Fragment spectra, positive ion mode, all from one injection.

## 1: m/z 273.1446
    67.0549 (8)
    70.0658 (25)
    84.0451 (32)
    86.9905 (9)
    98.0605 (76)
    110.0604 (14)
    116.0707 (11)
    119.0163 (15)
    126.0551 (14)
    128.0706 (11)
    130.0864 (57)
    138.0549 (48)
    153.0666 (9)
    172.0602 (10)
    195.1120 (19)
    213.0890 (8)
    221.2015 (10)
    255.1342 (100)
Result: Ion C12H21N2O5+, likely [M+H]+ of C12H20N2O5; structure open. Class: Carboxylic acids and derivatives. Elutes at 99 s.
Peak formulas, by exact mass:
m/z 67.0549 C5H7+
m/z 70.0658 C4H8N+
m/z 84.0451 C4H6NO+
m/z 98.0605 C5H8NO+
m/z 110.0604 C6H8NO+
m/z 116.0707 C5H10NO2+
m/z 126.0551 C6H8NO2+
m/z 128.0706 C6H10NO2+
m/z 130.0864 C6H12NO2+
m/z 138.0549 C7H8NO2+
m/z 153.0666 C7H9N2O2+
m/z 172.0602 C7H10NO4+
m/z 255.1342 C12H19N2O4+

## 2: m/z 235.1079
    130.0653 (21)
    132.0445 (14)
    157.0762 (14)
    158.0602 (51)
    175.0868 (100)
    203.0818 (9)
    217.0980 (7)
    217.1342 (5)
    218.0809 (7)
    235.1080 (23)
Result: The ion is C12H15N2O3+. Elutes at 99 s.
Peak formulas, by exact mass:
m/z 130.0653 C9H8N+
m/z 132.0445 C8H6NO+
m/z 157.0762 C10H9N2+
m/z 158.0602 C10H8NO+
m/z 175.0868 C10H11N2O+
m/z 203.0818 C11H11N2O2+
m/z 217.0980 C12H13N2O2+
m/z 218.0809 C12H12NO3+
m/z 235.1080 C12H15N2O3+ (precursor)

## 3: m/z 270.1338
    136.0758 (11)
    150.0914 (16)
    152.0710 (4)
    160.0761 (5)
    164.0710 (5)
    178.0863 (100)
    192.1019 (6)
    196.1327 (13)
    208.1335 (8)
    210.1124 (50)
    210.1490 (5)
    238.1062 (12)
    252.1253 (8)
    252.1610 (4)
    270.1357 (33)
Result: The ion is C13H20NO5+. Elutes at 100 s.
Peak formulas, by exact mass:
m/z 136.0758 C8H10NO+
m/z 150.0914 C9H12NO+
m/z 152.0710 C8H10NO2+
m/z 160.0761 C10H10NO+
m/z 164.0710 C9H10NO2+
m/z 178.0863 C10H12NO2+
m/z 192.1019 C11H14NO2+
m/z 196.1327 C11H18NO2+
m/z 208.1335 C12H18NO2+
m/z 210.1124 C11H16NO3+
m/z 270.1357 C13H20NO5+ (precursor)

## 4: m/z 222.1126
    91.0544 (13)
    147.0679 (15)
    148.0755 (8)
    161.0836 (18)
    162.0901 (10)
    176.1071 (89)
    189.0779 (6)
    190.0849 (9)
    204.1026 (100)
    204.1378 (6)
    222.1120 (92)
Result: Ion C12H16NO3+, likely [M+H]+ of C12H15NO3; structure open. Elutes at 100 s.
Peak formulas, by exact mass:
m/z 91.0544 C7H7+
m/z 147.0679 C9H9NO+•
m/z 148.0755 C9H10NO+
m/z 161.0836 C10H11NO+•
m/z 176.1071 C11H14NO+
m/z 204.1026 C12H14NO2+
m/z 222.1120 C12H16NO3+ (precursor)

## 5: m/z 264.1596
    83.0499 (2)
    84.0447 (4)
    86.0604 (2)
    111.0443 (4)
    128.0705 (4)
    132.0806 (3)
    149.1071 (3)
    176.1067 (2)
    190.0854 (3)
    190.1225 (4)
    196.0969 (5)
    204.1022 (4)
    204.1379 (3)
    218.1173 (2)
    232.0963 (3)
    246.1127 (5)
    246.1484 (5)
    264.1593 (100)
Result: The ion is C15H22NO3+. Elutes at 104 s.
Peak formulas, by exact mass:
m/z 83.0499 C5H7O+
m/z 84.0447 C4H6NO+
m/z 86.0604 C4H8NO+
m/z 111.0443 C6H7O2+
m/z 128.0705 C6H10NO2+
m/z 132.0806 C9H10N+
m/z 176.1067 C11H14NO+
m/z 190.1225 C12H16NO+
m/z 196.0969 C10H14NO3+
m/z 204.1022 C12H14NO2+
m/z 204.1379 C13H18NO+
m/z 218.1173 C13H16NO2+
m/z 246.1484 C15H20NO2+
m/z 264.1593 C15H22NO3+ (precursor)

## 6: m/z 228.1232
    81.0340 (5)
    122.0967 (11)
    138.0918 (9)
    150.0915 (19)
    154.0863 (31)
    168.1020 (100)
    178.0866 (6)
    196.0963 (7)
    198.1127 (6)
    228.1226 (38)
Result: The ion is C11H18NO4+. Elutes at 104 s.
Peak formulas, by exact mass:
m/z 81.0340 C5H5O+
m/z 122.0967 C8H12N+
m/z 138.0918 C8H12NO+
m/z 150.0915 C9H12NO+
m/z 154.0863 C8H12NO2+
m/z 168.1020 C9H14NO2+
m/z 178.0866 C10H12NO2+
m/z 196.0963 C10H14NO3+
m/z 198.1127 C10H16NO3+
m/z 228.1226 C11H18NO4+ (precursor)

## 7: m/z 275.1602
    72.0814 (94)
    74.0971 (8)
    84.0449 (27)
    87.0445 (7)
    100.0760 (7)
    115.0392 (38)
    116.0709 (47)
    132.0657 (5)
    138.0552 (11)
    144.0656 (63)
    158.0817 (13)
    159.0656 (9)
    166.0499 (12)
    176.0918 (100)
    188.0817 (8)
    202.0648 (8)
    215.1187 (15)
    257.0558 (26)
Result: Ion C12H23N2O5+, likely [M+H]+ of C12H22N2O5; structure open. Elutes at 104 s.
Peak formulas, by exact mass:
m/z 72.0814 C4H10N+
m/z 74.0971 C4H12N+
m/z 84.0449 C4H6NO+
m/z 87.0445 C4H7O2+
m/z 100.0760 C5H10NO+
m/z 115.0392 C5H7O3+
m/z 116.0709 C5H10NO2+
m/z 132.0657 C5H10NO3+
m/z 138.0552 C7H8NO2+
m/z 144.0656 C6H10NO3+
m/z 158.0817 C7H12NO3+
m/z 159.0656 C7H11O4+
m/z 176.0918 C7H14NO4+

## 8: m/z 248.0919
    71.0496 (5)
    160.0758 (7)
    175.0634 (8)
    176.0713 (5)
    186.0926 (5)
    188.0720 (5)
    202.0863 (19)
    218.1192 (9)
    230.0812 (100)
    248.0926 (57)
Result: The ion is C13H14NO4+. Elutes at 105 s.
Peak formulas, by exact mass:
m/z 71.0496 C4H7O+
m/z 160.0758 C10H10NO+
m/z 176.0713 C10H10NO2+
m/z 186.0926 C12H12NO+
m/z 188.0720 C11H10NO2+
m/z 202.0863 C12H12NO2+
m/z 230.0812 C13H12NO3+
m/z 248.0926 C13H14NO4+ (precursor)

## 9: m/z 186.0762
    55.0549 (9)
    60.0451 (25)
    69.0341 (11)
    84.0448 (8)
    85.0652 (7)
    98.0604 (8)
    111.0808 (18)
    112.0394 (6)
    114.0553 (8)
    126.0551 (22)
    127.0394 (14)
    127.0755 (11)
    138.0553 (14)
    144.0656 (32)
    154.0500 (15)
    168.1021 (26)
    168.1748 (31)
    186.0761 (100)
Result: The ion is C8H12NO4+. Elutes at 107 s.
Peak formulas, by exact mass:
m/z 55.0549 C4H7+
m/z 60.0451 C2H6NO+
m/z 69.0341 C4H5O+
m/z 84.0448 C4H6NO+
m/z 85.0652 C5H9O+
m/z 98.0604 C5H8NO+
m/z 111.0808 C7H11O+
m/z 112.0394 C5H6NO2+
m/z 114.0553 C5H8NO2+
m/z 126.0551 C6H8NO2+
m/z 127.0394 C6H7O3+
m/z 127.0755 C7H11O2+
m/z 138.0553 C7H8NO2+
m/z 144.0656 C6H10NO3+
m/z 154.0500 C7H8NO3+
m/z 186.0761 C8H12NO4+ (precursor)

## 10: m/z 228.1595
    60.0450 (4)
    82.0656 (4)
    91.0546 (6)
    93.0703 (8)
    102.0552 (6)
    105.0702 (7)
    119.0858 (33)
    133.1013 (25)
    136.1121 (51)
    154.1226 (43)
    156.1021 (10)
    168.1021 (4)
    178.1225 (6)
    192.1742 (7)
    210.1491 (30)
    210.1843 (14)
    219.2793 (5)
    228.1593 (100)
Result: Ion C12H22NO3+, likely [M+H]+ of C12H21NO3; structure open. Elutes at 107 s.
Peak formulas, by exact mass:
m/z 60.0450 C2H6NO+
m/z 82.0656 C5H8N+
m/z 91.0546 C7H7+
m/z 93.0703 C7H9+
m/z 102.0552 C4H8NO2+
m/z 105.0702 C8H9+
m/z 119.0858 C9H11+
m/z 133.1013 C10H13+
m/z 136.1121 C9H14N+
m/z 154.1226 C9H16NO+
m/z 156.1021 C8H14NO2+
m/z 168.1021 C9H14NO2+
m/z 178.1225 C11H16NO+
m/z 210.1491 C12H20NO2+
m/z 228.1593 C12H22NO3+ (precursor)

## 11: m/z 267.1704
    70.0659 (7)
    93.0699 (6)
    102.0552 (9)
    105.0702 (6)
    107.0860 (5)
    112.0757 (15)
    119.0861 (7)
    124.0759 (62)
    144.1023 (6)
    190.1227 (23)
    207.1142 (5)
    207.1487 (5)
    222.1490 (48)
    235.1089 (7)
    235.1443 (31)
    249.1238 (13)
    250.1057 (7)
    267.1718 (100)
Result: The ion is C14H23N2O3+. Elutes at 108 s.
Peak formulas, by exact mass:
m/z 70.0659 C4H8N+
m/z 93.0699 C7H9+
m/z 102.0552 C4H8NO2+
m/z 105.0702 C8H9+
m/z 107.0860 C8H11+
m/z 112.0757 C6H10NO+
m/z 119.0861 C9H11+
m/z 124.0759 C7H10NO+
m/z 144.1023 C7H14NO2+
m/z 190.1227 C12H16NO+
m/z 207.1142 C11H15N2O2+
m/z 207.1487 C12H19N2O+
m/z 222.1490 C13H20NO2+
m/z 235.1443 C13H19N2O2+
m/z 267.1718 C14H23N2O3+ (precursor)

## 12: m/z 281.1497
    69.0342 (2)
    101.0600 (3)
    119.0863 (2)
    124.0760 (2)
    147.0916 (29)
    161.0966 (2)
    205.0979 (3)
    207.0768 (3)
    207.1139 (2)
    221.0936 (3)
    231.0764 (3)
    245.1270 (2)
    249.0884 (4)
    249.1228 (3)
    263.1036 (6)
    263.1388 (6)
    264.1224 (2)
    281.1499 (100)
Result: The ion is C14H21N2O4+. Elutes at 108 s.
Peak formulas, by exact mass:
m/z 69.0342 C4H5O+
m/z 101.0600 C5H9O2+
m/z 119.0863 C9H11+
m/z 124.0760 C7H10NO+
m/z 147.0916 C9H11N2+
m/z 161.0966 C11H13O+
m/z 205.0979 C11H13N2O2+
m/z 207.0768 C10H11N2O3+
m/z 207.1139 C11H15N2O2+
m/z 263.1388 C14H19N2O3+
m/z 281.1499 C14H21N2O4+ (precursor)

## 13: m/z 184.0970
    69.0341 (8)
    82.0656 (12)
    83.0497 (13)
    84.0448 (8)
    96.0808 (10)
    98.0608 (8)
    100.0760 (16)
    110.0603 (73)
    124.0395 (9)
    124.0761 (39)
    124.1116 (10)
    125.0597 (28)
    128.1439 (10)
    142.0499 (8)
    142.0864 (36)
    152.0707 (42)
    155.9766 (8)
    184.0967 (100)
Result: The ion is C9H14NO3+. Elutes at 109 s.
Peak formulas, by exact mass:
m/z 69.0341 C4H5O+
m/z 82.0656 C5H8N+
m/z 83.0497 C5H7O+
m/z 84.0448 C4H6NO+
m/z 96.0808 C6H10N+
m/z 98.0608 C5H8NO+
m/z 100.0760 C5H10NO+
m/z 110.0603 C6H8NO+
m/z 124.0395 C6H6NO2+
m/z 124.0761 C7H10NO+
m/z 125.0597 C7H9O2+
m/z 142.0499 C6H8NO3+
m/z 142.0864 C7H12NO2+
m/z 152.0707 C8H10NO2+
m/z 184.0967 C9H14NO3+ (precursor)

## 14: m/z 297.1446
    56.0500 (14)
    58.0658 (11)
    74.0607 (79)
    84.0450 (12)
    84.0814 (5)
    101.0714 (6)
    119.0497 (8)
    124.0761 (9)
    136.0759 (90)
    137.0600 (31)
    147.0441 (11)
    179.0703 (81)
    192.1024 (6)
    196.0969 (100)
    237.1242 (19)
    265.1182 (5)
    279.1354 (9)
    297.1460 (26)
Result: Ion C14H21N2O5+, likely [M+H]+ of C14H20N2O5; structure open. Elutes at 109 s.
Peak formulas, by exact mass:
m/z 56.0500 C3H6N+
m/z 58.0658 C3H8N+
m/z 74.0607 C3H8NO+
m/z 84.0450 C4H6NO+
m/z 84.0814 C5H10N+
m/z 101.0714 C4H9N2O+
m/z 119.0497 C8H7O+
m/z 124.0761 C7H10NO+
m/z 136.0759 C8H10NO+
m/z 137.0600 C8H9O2+
m/z 147.0441 C9H7O2+
m/z 179.0703 C10H11O3+
m/z 192.1024 C11H14NO2+
m/z 196.0969 C10H14NO3+
m/z 237.1242 C12H17N2O3+
m/z 265.1182 C13H17N2O4+
m/z 279.1354 C14H19N2O4+
m/z 297.1460 C14H21N2O5+ (precursor)
Ranked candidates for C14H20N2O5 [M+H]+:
COC(=O)C(Cc1ccc(O)cc1)NC(=O)C(N)C(C)O (in silico): 22%
not listed: 78%

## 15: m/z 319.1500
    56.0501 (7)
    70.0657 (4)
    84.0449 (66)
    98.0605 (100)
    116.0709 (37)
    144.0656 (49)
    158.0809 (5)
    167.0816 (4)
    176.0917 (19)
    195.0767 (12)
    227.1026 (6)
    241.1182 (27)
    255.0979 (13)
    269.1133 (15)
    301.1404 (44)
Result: Ion C13H23N2O7+, likely [M+H]+ of C13H22N2O7; structure open. Elutes at 110 s.
Peak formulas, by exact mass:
m/z 56.0501 C3H6N+
m/z 70.0657 C4H8N+
m/z 84.0449 C4H6NO+
m/z 98.0605 C5H8NO+
m/z 116.0709 C5H10NO2+
m/z 144.0656 C6H10NO3+
m/z 158.0809 C7H12NO3+
m/z 167.0816 C8H11N2O2+
m/z 176.0917 C7H14NO4+
m/z 227.1026 C10H15N2O4+
m/z 241.1182 C11H17N2O4+
m/z 255.0979 C11H15N2O5+
m/z 269.1133 C12H17N2O5+
m/z 301.1404 C13H21N2O6+
Ranked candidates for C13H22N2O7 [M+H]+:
COC(=O)CCC(N)C(=O)NC(CCC(=O)OC)C(=O)OC: 27%
COC(=O)CCC(NC(=O)CCC(N)C(=O)OC)C(=O)OC: 6%
not listed: 67%

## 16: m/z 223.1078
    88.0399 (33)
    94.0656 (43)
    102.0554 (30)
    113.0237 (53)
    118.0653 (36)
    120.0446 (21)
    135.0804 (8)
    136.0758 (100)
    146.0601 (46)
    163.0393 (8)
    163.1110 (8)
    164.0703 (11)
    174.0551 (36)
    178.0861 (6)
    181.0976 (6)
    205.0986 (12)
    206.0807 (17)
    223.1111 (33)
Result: Ion C11H15N2O3+, likely [M+H]+ of C11H14N2O3; structure open. Class: Organooxygen compounds. Elutes at 114 s.
Peak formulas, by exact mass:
m/z 88.0399 C3H6NO2+
m/z 94.0656 C6H8N+
m/z 102.0554 C4H8NO2+
m/z 113.0237 C5H5O3+
m/z 118.0653 C8H8N+
m/z 120.0446 C7H6NO+
m/z 135.0804 C9H11O+
m/z 136.0758 C8H10NO+
m/z 146.0601 C9H8NO+
m/z 163.0393 C9H7O3+
m/z 164.0703 C9H10NO2+
m/z 174.0551 C10H8NO2+
m/z 178.0861 C10H12NO2+
m/z 181.0976 C9H13N2O2+
m/z 206.0807 C11H12NO3+
Ranked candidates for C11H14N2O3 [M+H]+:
methyl 2-amino-4-(2-aminophenyl)-4-oxobutanoate, COC(=O)C(N)CC(=O)c1ccccc1N (in silico): 22%
not listed: 78%

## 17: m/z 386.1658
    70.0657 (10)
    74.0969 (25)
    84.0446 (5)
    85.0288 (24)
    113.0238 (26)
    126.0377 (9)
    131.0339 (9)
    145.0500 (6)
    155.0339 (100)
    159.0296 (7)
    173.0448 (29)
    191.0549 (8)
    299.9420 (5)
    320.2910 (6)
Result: The ion is C14H28NO11+. Class: Organooxygen compounds. Elutes at 114 s.
Peak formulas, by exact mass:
m/z 85.0288 C4H5O2+
m/z 113.0238 C5H5O3+
m/z 131.0339 C5H7O4+
m/z 145.0500 C6H9O4+
m/z 155.0339 C7H7O4+
m/z 159.0296 C6H7O5+
m/z 173.0448 C7H9O5+
m/z 191.0549 C7H11O6+

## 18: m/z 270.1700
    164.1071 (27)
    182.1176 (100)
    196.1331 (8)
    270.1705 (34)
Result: The ion is C14H24NO4+. Elutes at 116 s.
Peak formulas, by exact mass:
m/z 164.1071 C10H14NO+
m/z 182.1176 C10H16NO2+
m/z 196.1331 C11H18NO2+
m/z 270.1705 C14H24NO4+ (precursor)

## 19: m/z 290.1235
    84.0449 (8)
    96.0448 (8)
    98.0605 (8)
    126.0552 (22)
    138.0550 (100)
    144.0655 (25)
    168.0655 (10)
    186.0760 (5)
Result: The ion is C12H20NO7+. Elutes at 117 s.
Peak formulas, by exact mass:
m/z 84.0449 C4H6NO+
m/z 96.0448 C5H6NO+
m/z 98.0605 C5H8NO+
m/z 126.0552 C6H8NO2+
m/z 138.0550 C7H8NO2+
m/z 144.0655 C6H10NO3+
m/z 168.0655 C8H10NO3+
m/z 186.0760 C8H12NO4+

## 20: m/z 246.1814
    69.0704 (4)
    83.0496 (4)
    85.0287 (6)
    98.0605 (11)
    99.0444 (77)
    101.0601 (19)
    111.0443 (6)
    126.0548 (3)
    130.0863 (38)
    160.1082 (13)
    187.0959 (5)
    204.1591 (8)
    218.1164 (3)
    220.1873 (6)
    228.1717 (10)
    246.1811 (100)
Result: Best ion formula, uncertain: C11H24N3O3+. Elutes at 118 s.
Peak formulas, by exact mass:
m/z 69.0704 C5H9+
m/z 83.0496 C5H7O+
m/z 85.0287 C4H5O2+
m/z 98.0605 C5H8NO+
m/z 99.0444 C5H7O2+
m/z 101.0601 C5H9O2+
m/z 111.0443 C6H7O2+
m/z 126.0548 C6H8NO2+
m/z 130.0863 C6H12NO2+
m/z 160.1082 C6H14N3O2+
m/z 204.1591 C10H22NO3+
m/z 228.1717 C11H22N3O2+
m/z 246.1811 C11H24N3O3+ (precursor)

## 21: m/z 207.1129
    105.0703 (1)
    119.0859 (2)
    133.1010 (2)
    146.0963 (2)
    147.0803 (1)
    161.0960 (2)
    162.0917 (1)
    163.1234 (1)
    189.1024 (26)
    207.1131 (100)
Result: The ion is C11H15N2O2+. Elutes at 119 s.
Peak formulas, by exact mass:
m/z 105.0703 C8H9+
m/z 119.0859 C9H11+
m/z 133.1010 C10H13+
m/z 146.0963 C10H12N+
m/z 147.0803 C10H11O+
m/z 162.0917 C10H12NO+
m/z 163.1234 C10H15N2+
m/z 189.1024 C11H13N2O+
m/z 207.1131 C11H15N2O2+ (precursor)

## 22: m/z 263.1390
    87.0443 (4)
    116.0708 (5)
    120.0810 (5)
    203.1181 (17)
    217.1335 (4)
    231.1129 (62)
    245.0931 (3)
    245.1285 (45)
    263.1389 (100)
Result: Ion C14H19N2O3+, likely [M+H]+ of C14H18N2O3; structure open. Elutes at 119 s.
Peak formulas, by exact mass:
m/z 87.0443 C4H7O2+
m/z 116.0708 C5H10NO2+
m/z 120.0810 C8H10N+
m/z 203.1181 C12H15N2O+
m/z 217.1335 C13H17N2O+
m/z 231.1129 C13H15N2O2+
m/z 245.1285 C14H17N2O2+
m/z 263.1389 C14H19N2O3+ (precursor)

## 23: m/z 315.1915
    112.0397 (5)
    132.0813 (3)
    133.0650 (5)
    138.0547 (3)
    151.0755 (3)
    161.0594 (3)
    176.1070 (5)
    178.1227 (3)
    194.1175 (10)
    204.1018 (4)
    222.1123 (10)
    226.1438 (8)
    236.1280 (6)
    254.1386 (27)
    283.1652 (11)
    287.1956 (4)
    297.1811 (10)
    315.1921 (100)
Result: Best ion formula, uncertain: C15H27N2O5+. Elutes at 119 s.
Peak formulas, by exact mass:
m/z 112.0397 C5H6NO2+
m/z 132.0813 C9H10N+
m/z 133.0650 C9H9O+
m/z 138.0547 C7H8NO2+
m/z 151.0755 C9H11O2+
m/z 161.0594 C10H9O2+
m/z 178.1227 C11H16NO+
m/z 194.1175 C11H16NO2+
m/z 204.1018 C12H14NO2+
m/z 222.1123 C12H16NO3+
m/z 226.1438 C12H20NO3+
m/z 236.1280 C13H18NO3+
m/z 254.1386 C13H20NO4+
m/z 283.1652 C14H23N2O4+
m/z 297.1811 C15H25N2O4+
m/z 315.1921 C15H27N2O5+ (precursor)

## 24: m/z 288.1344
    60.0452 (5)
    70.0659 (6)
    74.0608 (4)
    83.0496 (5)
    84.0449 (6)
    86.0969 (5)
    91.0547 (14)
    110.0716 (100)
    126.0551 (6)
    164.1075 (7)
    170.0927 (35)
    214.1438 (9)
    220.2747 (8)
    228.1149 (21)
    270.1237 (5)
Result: The ion is C15H18N3O3+. Elutes at 121 s.
Peak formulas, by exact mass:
m/z 60.0452 C2H6NO+
m/z 70.0659 C4H8N+
m/z 74.0608 C3H8NO+
m/z 83.0496 C5H7O+
m/z 84.0449 C4H6NO+
m/z 86.0969 C5H12N+
m/z 91.0547 C7H7+
m/z 110.0716 C5H8N3+
m/z 126.0551 C6H8NO2+
m/z 164.1075 C10H14NO+
m/z 170.0927 C7H12N3O2+
m/z 270.1237 C15H16N3O2+

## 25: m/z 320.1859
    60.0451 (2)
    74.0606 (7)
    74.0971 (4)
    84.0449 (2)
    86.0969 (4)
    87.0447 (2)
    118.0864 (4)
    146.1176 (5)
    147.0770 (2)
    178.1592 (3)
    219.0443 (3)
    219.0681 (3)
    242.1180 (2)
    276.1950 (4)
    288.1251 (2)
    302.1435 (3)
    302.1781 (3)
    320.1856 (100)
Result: The ion is C18H26NO4+. Elutes at 121 s.
Peak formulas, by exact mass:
m/z 60.0451 C2H6NO+
m/z 74.0606 C3H8NO+
m/z 74.0971 C4H12N+
m/z 84.0449 C4H6NO+
m/z 86.0969 C5H12N+
m/z 87.0447 C4H7O2+
m/z 118.0864 C5H12NO2+
m/z 146.1176 C7H16NO2+
m/z 178.1592 C12H20N+
m/z 242.1180 C15H16NO2+
m/z 320.1856 C18H26NO4+ (precursor)

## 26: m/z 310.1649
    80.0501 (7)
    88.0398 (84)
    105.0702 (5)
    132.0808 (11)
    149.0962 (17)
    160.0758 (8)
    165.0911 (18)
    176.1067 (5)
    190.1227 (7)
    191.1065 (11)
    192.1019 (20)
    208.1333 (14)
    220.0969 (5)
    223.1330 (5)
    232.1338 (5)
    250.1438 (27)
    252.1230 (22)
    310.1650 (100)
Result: The ion is C16H24NO5+. Elutes at 123 s.
Peak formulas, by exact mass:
m/z 80.0501 C5H6N+
m/z 88.0398 C3H6NO2+
m/z 105.0702 C8H9+
m/z 132.0808 C9H10N+
m/z 149.0962 C10H13O+
m/z 160.0758 C10H10NO+
m/z 165.0911 C10H13O2+
m/z 176.1067 C11H14NO+
m/z 190.1227 C12H16NO+
m/z 191.1065 C12H15O2+
m/z 192.1019 C11H14NO2+
m/z 208.1333 C12H18NO2+
m/z 220.0969 C12H14NO3+
m/z 223.1330 C13H19O3+
m/z 232.1338 C14H18NO2+
m/z 250.1438 C14H20NO3+
m/z 252.1230 C13H18NO4+
m/z 310.1650 C16H24NO5+ (precursor)

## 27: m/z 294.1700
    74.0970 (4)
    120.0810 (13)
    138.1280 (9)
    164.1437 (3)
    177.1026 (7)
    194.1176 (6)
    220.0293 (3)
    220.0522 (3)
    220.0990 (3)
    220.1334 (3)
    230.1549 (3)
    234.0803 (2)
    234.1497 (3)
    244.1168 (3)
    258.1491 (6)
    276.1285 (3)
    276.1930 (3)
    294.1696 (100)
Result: The ion is C16H24NO4+. Elutes at 123 s.
Peak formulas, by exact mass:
m/z 74.0970 C4H12N+
m/z 120.0810 C8H10N+
m/z 138.1280 C9H16N+
m/z 164.1437 C11H18N+
m/z 194.1176 C11H16NO2+
m/z 220.1334 C13H18NO2+
m/z 230.1549 C15H20NO+
m/z 234.1497 C14H20NO2+
m/z 258.1491 C16H20NO2+
m/z 294.1696 C16H24NO4+ (precursor)

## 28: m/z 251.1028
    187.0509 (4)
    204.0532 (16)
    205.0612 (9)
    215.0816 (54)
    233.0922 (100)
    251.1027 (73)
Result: The ion is C12H15N2O4+. Elutes at 124 s.
Peak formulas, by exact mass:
m/z 187.0509 C10H7N2O2+
m/z 204.0532 C10H8N2O3+•
m/z 205.0612 C10H9N2O3+
m/z 215.0816 C12H11N2O2+
m/z 233.0922 C12H13N2O3+
m/z 251.1027 C12H15N2O4+ (precursor)

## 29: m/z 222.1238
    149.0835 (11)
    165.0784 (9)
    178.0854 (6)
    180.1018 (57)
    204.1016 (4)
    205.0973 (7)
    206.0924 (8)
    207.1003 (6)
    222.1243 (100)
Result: Ion C11H16N3O2+, likely [M+H]+ of C11H15N3O2; structure open. Elutes at 125 s.
Peak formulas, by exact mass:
m/z 149.0835 C9H11NO+•
m/z 165.0784 C9H11NO2+•
m/z 180.1018 C10H14NO2+
m/z 205.0973 C11H13N2O2+
m/z 206.0924 C10H12N3O2+
m/z 207.1003 C10H13N3O2+•
m/z 222.1243 C11H16N3O2+ (precursor)
Ranked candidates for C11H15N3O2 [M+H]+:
7,8-dimethoxy-4,5-dihydro-1H-1,3-benzodiazepin-2-amine, COc1cc2c(cc1OC)NC(N)=NCC2: 43%
5-(3,4-dimethoxyphenyl)-4,5-dihydro-1H-imidazol-2-amine, COc1ccc(C2CN=C(N)N2)cc1OC: 12%
6,7-dimethoxy-N-methyl-3,4-dihydro-1H-quinazolin-2-imine, CN=C1NCc2cc(OC)c(OC)cc2N1: 3%
not listed: 42%

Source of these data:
Source given for the study: environmental samples
Mass spectrometer: Q Exactive HF
Preparation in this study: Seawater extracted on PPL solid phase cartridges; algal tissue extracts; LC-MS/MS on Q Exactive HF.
Extract: PPL solid phase extraction
Material: seawater dissolved organic matter
Water position: Benthos
Setting: kelp forest site 1
Data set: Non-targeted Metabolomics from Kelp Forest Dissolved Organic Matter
